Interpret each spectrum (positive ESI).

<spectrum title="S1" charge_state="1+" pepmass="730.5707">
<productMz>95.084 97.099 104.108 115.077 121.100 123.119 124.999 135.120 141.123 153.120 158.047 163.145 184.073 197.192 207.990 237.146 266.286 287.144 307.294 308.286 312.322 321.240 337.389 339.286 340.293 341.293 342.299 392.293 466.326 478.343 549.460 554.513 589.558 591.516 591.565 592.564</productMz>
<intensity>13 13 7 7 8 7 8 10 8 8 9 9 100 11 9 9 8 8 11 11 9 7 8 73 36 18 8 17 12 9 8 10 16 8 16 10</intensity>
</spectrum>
The ion is C41H81NO7P+. Class: Glycerophospholipids. It comes off at 8.8 min.
Annotated peaks: 592.564: C38H74NO3+; 591.565: C39H75O3+; 554.513: C34H68NO4+; 466.326: C23H49NO6P+; 339.286: C21H39O3+; 321.240: C20H33O3+; 237.146: C14H21O3+; 124.999: C2H6O4P+; 121.100: C9H13+; 95.084: C7H11+

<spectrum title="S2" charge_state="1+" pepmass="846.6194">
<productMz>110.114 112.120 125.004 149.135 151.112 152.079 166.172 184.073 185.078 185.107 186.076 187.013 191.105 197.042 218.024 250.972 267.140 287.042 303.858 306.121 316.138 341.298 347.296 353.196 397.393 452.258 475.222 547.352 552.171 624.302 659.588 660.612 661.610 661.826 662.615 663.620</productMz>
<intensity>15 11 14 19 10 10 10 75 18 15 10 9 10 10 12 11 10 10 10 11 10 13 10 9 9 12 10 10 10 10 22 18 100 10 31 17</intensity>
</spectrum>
PS 40:1, C46H88NO10P, [M+H]+; phosphatidylserine by its class-specific fragments. It comes off at 8.8 min.
Annotated peaks: 661.610: C43H81O4+; 660.612: C39H82NO6+; 353.196: C19H29O6+; 316.138: C14H22NO7+; 191.105: C12H15O2+; 151.112: C10H15O+

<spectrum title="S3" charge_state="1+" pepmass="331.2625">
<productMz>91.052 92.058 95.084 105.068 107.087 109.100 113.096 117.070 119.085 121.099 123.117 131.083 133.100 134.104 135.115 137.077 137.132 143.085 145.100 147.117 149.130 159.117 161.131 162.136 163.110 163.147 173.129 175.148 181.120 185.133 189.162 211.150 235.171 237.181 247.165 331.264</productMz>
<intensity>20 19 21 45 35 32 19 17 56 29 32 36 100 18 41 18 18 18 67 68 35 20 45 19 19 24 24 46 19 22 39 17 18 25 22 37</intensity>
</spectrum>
The ion is C22H35O2+. It comes off at 8.9 min.
Annotated peaks: 331.264: C22H35O2+ precursor; 189.162: C14H21+; 185.133: C14H17+; 175.148: C13H19+; 163.147: C12H19+; 163.110: C11H15O+; 161.131: C12H17+; 159.117: C12H15+; 149.130: C11H17+; 147.117: C11H15+; 145.100: C11H13+; 143.085: C11H11+; 137.132: C10H17+; 135.115: C10H15+; 133.100: C10H13+; 123.117: C9H15+; 119.085: C9H11+; 117.070: C9H9+; 113.096: C7H13O+; 109.100: C8H13+; 105.068: C8H9+

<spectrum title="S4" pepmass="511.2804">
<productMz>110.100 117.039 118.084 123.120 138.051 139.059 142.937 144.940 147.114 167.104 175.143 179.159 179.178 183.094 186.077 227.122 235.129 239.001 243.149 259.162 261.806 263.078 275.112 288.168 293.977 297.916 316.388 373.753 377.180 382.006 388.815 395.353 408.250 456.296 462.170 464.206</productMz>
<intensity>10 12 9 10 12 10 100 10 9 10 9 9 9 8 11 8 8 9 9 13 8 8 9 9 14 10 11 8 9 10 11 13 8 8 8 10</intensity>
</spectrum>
No confident match or formula. It comes off at 9.0 min.

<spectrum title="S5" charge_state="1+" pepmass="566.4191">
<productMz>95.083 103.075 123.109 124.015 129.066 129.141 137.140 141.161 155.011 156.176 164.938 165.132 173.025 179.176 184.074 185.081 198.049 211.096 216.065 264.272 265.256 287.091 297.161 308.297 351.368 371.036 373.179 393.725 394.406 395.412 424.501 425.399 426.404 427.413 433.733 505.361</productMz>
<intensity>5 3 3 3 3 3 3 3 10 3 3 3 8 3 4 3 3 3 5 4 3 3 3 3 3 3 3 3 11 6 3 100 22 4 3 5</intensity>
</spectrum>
Level 3: LPE 24:0 | C29H60NO7P | [M+H]+. It comes off at 9.6 min.
Annotated peaks: 505.361: C27H54O6P+; 425.399: C27H53O3+; 394.406: C26H52NO+

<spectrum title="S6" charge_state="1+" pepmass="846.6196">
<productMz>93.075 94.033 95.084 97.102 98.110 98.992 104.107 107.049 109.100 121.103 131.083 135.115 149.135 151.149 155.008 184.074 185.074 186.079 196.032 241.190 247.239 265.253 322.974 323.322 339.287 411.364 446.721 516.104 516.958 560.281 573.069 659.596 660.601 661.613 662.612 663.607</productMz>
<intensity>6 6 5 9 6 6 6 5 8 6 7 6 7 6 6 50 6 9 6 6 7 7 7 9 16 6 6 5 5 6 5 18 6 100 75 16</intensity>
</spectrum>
Lipid: PS 40:1 (C46H88NO10P, [M+H]+). Only the total of carbons and double bonds is known. It comes off at 9.9 min.
Annotated peaks: 663.607: C39H84O5P+; 661.613: C43H81O4+; 659.596: C43H79O4+; 339.287: C21H39O3+; 265.253: C18H33O+; 135.115: C10H15+; 109.100: C8H13+; 107.049: C7H7O+; 97.102: C7H13+; 95.084: C7H11+

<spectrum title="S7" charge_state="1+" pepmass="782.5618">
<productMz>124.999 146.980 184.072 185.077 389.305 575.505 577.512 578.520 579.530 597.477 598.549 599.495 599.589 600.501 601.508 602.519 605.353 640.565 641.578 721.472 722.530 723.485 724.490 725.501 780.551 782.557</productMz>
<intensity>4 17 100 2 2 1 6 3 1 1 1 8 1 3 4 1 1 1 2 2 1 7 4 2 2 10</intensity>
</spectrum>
The ion is C42H82NNaO8P+. Class: Glycerophospholipids. It comes off at 10.2 min.
Annotated peaks: 723.485: C39H73NaO8P+; 146.980: C2H5NaO4P+

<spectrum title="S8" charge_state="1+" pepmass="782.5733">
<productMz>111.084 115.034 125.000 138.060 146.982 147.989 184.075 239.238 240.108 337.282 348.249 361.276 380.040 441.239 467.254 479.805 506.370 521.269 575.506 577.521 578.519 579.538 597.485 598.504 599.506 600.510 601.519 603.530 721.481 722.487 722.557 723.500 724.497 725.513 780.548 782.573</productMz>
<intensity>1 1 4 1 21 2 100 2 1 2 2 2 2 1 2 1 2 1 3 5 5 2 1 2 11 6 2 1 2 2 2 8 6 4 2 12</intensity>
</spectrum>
The ion is C42H82NNaO8P+. Class: Glycerophospholipids. It comes off at 10.2 min.
Annotated peaks: 599.506: C34H73NaO4P+; 146.982: C2H5NaO4P+

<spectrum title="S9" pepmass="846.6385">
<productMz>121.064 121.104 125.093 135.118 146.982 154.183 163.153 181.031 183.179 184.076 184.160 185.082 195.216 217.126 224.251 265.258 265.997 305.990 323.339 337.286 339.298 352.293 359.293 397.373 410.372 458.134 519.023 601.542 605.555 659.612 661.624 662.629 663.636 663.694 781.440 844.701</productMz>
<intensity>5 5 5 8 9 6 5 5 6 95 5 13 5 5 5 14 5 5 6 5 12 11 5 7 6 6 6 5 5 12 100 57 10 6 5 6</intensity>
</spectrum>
Unknown. It comes off at 11.0 min.

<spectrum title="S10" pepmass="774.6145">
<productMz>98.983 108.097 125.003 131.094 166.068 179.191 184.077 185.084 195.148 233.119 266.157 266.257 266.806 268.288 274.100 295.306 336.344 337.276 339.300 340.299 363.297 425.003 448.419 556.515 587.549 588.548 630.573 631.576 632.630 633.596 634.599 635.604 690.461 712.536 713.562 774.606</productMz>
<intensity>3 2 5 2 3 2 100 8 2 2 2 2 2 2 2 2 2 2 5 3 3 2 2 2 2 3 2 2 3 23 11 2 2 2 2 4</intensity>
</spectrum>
No confident match or formula. It comes off at 11.3 min.

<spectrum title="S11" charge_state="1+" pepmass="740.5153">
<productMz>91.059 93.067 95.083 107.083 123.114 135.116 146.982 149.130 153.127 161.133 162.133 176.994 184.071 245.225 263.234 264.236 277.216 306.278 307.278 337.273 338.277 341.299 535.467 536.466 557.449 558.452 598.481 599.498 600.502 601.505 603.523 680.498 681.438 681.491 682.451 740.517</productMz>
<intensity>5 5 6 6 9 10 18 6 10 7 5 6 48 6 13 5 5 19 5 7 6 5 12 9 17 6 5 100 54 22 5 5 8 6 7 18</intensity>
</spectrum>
The ion is C41H75NO8P+. Class: Glycerophospholipids. It comes off at 11.6 min.
Annotated peaks: 740.517: C41H75NO8P+ precursor; 680.498: C39H71NO6P+; 599.498: C39H67O4+; 536.466: C33H62NO4+; 535.467: C34H63O4+; 337.273: C21H37O3+; 306.278: C20H36NO+; 277.216: C18H29O2+; 263.234: C18H31O+; 245.225: C18H29+; 176.994: C5H6O5P+; 153.127: C10H17O+; 135.116: C10H15+

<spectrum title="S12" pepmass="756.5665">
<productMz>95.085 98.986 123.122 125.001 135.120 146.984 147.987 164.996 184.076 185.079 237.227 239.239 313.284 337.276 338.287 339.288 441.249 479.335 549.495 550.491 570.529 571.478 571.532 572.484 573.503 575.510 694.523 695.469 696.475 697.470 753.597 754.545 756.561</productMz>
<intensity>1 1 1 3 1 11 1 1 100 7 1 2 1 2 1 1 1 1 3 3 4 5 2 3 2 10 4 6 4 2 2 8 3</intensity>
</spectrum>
No confident match or formula. It comes off at 12.0 min.

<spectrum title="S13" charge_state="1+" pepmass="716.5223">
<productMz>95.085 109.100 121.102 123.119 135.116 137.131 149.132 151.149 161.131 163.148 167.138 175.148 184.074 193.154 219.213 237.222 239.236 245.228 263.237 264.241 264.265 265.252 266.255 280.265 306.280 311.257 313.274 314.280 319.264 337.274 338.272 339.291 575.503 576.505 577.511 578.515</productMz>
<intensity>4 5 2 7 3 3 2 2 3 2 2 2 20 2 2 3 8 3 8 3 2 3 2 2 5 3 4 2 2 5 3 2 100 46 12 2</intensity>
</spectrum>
The ion is C39H75NO8P+. Class: Glycerophospholipids. It comes off at 12.1 min.
Annotated peaks: 575.503: C37H67O4+; 337.274: C21H37O3+; 306.280: C20H36NO+; 263.237: C18H31O+; 239.236: C16H31O+; 109.100: C8H13+

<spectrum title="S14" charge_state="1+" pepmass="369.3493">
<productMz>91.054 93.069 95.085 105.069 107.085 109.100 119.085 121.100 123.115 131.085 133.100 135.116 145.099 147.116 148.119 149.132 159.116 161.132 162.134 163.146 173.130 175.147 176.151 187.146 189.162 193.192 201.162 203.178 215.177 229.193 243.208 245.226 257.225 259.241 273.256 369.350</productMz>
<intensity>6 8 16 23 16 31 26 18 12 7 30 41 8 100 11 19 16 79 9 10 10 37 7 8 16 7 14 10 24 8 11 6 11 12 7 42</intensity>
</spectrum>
The ion is C27H45+. Class: Steroids and steroid derivatives. It comes off at 12.1 min.
Annotated peaks: 369.350: C27H45+ precursor; 273.256: C20H33+; 259.241: C19H31+; 257.225: C19H29+; 245.226: C18H29+; 243.208: C18H27+; 229.193: C17H25+; 215.177: C16H23+; 203.178: C15H23+; 201.162: C15H21+; 189.162: C14H21+; 187.146: C14H19+; 175.147: C13H19+; 163.146: C12H19+; 161.132: C12H17+; 159.116: C12H15+; 149.132: C11H17+; 147.116: C11H15+; 145.099: C11H13+; 135.116: C10H15+; 133.100: C10H13+; 131.085: C10H11+; 123.115: C9H15+; 121.100: C9H13+; 119.085: C9H11+; 109.100: C8H13+; 107.085: C8H11+; 105.069: C8H9+; 95.085: C7H11+; 93.069: C7H9+; 91.054: C7H7+

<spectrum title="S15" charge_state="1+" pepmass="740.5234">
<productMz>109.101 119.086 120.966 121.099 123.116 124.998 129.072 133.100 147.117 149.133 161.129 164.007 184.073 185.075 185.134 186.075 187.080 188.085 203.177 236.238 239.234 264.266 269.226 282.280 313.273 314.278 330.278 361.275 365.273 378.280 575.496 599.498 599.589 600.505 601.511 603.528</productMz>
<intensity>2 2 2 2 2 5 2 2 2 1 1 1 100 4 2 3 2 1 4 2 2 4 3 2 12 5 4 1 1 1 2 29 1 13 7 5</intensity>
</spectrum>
The ion is C41H75NO8P+. Class: Glycerophospholipids. It comes off at 12.1 min.
Annotated peaks: 600.505: C35H71NO4P+; 599.498: C39H67O4+; 313.273: C19H37O3+; 264.266: C18H34N+; 124.998: C2H6O4P+

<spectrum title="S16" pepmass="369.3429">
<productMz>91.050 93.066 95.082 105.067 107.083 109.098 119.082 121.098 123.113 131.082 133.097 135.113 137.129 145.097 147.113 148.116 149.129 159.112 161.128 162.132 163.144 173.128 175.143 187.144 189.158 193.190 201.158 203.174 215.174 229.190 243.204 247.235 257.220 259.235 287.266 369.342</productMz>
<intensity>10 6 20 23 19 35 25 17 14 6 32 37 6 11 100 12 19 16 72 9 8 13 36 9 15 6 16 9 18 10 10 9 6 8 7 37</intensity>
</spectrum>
No annotation. It comes off at 12.1 min.

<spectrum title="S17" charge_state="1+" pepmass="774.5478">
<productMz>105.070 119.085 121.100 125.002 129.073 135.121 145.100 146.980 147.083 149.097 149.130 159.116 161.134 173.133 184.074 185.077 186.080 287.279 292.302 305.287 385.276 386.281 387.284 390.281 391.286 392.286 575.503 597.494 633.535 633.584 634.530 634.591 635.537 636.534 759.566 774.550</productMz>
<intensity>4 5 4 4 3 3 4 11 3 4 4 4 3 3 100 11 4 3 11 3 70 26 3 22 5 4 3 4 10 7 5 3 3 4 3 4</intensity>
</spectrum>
The ion is C45H77NO7P+. Class: Glycerophospholipids. It comes off at 12.3 min.
Annotated peaks: 634.530: C39H73NO3P+; 633.535: C40H74O3P+; 121.100: C9H13+; 119.085: C9H11+

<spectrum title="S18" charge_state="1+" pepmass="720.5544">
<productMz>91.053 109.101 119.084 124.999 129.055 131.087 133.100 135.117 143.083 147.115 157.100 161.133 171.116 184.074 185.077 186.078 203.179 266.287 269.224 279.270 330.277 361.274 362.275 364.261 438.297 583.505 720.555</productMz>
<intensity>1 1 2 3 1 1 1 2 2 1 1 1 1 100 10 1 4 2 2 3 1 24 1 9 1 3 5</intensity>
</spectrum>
[M+H]+ of PC 31:0, C39H78NO8P (rule-based lipid annotation). It comes off at 12.3 min.

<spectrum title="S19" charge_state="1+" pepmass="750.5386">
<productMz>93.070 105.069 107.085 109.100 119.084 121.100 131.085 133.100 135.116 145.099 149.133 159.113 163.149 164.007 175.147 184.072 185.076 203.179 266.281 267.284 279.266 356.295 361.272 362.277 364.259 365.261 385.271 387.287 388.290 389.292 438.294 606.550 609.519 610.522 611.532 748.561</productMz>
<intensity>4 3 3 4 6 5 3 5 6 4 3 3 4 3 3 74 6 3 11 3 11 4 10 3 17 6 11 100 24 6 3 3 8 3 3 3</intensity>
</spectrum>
The ion is C43H77NO7P+. Class: Glycerophospholipids. It comes off at 12.4 min.
Annotated peaks: 387.287: C25H39O3+; 361.272: C23H37O3+; 356.295: C24H38NO+; 279.266: C19H35O+; 266.281: C18H36N+; 135.116: C10H15+; 133.100: C10H13+; 121.100: C9H13+; 119.084: C9H11+

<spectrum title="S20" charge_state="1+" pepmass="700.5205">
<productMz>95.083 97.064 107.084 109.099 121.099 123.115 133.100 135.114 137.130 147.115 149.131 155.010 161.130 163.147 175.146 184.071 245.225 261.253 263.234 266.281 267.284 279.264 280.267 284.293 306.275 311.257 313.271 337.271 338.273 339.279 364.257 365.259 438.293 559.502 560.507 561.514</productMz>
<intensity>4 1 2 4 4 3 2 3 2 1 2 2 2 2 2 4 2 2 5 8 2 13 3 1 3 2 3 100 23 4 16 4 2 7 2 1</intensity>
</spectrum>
Likely formula C39H74NO7P ([M+H]+, ion C39H75NO7P+). Class: Glycerophospholipids. It comes off at 12.5 min.
Annotated peaks: 559.502: C37H67O3+; 364.257: C18H39NO4P+; 337.271: C21H37O3+; 266.281: C18H36N+; 263.234: C18H31O+

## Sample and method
Sample origin: Homo sapiens
Acquired on: maXis
Preparation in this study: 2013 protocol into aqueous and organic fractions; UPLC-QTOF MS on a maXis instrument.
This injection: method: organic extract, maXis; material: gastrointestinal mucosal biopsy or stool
Title: Human dataset
MassIVE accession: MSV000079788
